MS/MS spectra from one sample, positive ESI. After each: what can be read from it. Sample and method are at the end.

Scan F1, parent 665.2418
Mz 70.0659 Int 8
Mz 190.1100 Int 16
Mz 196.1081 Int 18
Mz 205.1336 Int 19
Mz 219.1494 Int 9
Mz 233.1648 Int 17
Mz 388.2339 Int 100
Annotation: Formula only (level 4): C35H30F2N8O4, [M+H]+. Elutes at 5.2 min.
Assigned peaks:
m/z 70.0659 C4H8N+
m/z 196.1081 C9H14N3O2+

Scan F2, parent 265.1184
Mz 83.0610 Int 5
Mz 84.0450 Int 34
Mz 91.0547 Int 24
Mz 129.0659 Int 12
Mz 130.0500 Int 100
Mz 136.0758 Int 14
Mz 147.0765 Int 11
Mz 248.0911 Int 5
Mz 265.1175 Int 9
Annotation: Phenylacetylglutamine, C13H16N2O4, [M+H]+, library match (level 2). SMILES NC(=O)CCC(NC(=O)Cc1ccccc1)C(=O)O. Belongs to Carboxylic acids and derivatives. Elutes at 5.3 min.
Assigned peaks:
m/z 83.0610 C4H7N2+
m/z 84.0450 C4H6NO+
m/z 91.0547 C7H7+ benzyl/tropylium
m/z 129.0659 C5H9N2O2+
m/z 130.0500 C5H8NO3+ (*C(CCC(N)=O)C(=O)O)
m/z 136.0758 C8H10NO+ (*NC(=O)Cc1ccccc1)
m/z 147.0765 C5H11N2O3+ (*NC(CCC(N)=O)C(=O)O)
m/z 265.1175 C13H17N2O4+ precursor

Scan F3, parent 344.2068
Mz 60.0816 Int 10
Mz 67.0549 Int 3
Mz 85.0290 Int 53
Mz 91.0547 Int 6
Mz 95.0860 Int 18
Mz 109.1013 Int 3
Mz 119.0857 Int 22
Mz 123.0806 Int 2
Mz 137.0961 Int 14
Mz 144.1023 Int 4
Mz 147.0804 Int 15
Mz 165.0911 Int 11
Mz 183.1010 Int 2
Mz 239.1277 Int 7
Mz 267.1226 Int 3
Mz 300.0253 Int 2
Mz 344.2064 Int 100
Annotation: Lipid: CAR 10:2;O2 (C17H29NO6, [M+H]+). Only the carbons, unsaturation and extra oxygens of the chain are known. Elutes at 5.3 min.
Assigned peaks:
m/z 60.0816 C3H10N+
m/z 67.0549 C5H7+
m/z 85.0290 C4H5O2+
m/z 91.0547 C7H7+
m/z 95.0860 C7H11+
m/z 109.1013 C8H13+
m/z 119.0857 C9H11+
m/z 123.0806 C8H11O+
m/z 137.0961 C9H13O+
m/z 144.1023 C7H14NO2+
m/z 147.0804 C10H11O+
m/z 165.0911 C10H13O2+
m/z 239.1277 C13H19O4+
m/z 344.2064 C17H30NO6+ precursor

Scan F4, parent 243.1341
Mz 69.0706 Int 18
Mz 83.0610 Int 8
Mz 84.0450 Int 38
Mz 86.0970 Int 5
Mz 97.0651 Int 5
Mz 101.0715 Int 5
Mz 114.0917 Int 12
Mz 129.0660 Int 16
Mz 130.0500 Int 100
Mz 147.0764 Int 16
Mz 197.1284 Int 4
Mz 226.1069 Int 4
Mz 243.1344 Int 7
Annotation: Likely formula C11H18N2O4 ([M+H]+, ion C11H19N2O4+). Class: Carboxylic acids and derivatives. Confidence 0.74. Elutes at 5.3 min.
Assigned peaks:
m/z 69.0706 C5H9+
m/z 83.0610 C4H7N2+
m/z 84.0450 C4H6NO+
m/z 86.0970 C5H12N+
m/z 97.0651 C6H9O+
m/z 101.0715 C4H9N2O+
m/z 114.0917 C6H12NO+
m/z 129.0660 C5H9N2O2+
m/z 130.0500 C5H8NO3+
m/z 147.0764 C5H11N2O3+
m/z 197.1284 C10H17N2O2+
m/z 243.1344 C11H19N2O4+ precursor

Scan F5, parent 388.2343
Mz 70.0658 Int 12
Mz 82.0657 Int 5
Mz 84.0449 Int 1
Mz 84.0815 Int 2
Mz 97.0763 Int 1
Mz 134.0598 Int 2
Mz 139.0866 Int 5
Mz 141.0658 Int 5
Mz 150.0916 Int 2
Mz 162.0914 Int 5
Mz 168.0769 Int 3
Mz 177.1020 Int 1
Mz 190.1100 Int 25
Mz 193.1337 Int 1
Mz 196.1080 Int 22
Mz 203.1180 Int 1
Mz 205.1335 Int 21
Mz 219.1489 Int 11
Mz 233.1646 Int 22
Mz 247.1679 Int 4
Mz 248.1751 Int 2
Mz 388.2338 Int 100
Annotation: [M+H]+ of urapidil (C20H29N5O3); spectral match. O(C)c1ccccc1N1CCN(CCCNc2cc(=O)n(C)c(=O)n2C)CC1 Stereochemistry is not determined. (Organoheterocyclic compounds > Diazinanes). Elutes at 5.3 min.
Assigned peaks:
m/z 70.0658 C4H8N+
m/z 82.0657 C5H8N+
m/z 84.0449 C4H6NO+
m/z 84.0815 C5H10N+
m/z 134.0598 C8H8NO+
m/z 139.0866 C7H11N2O+
m/z 141.0658 C6H9N2O2+ (*c1cc(=O)n(C)c(=O)n1C)
m/z 150.0916 C9H12NO+
m/z 162.0914 C10H12NO+
m/z 168.0769 C7H10N3O2+ (*CNc1cc(=O)n(C)c(=O)n1C)
m/z 177.1020 C10H13N2O+
m/z 190.1100 C9H12N5+
m/z 193.1337 C11H17N2O+ (*N1CCN(c2ccccc2OC)CC1)
m/z 196.1080 C9H14N3O2+ (*CCCNc1cc(=O)n(C)c(=O)n1C)
m/z 203.1180 C12H15N2O+
m/z 205.1335 C12H17N2O+ (*CN1CCN(c2ccccc2OC)CC1)
m/z 219.1489 C11H17N5+•
m/z 233.1646 C12H19N5+•
m/z 247.1679 C14H21N3O+•
m/z 388.2338 C20H30N5O3+ precursor

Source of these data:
Sample origin: Homo sapiens
Study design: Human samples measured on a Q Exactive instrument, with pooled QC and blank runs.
Method: Q Exactive
Study: data grenoble-08-06-2020-blabla
Keywords: chu
MassIVE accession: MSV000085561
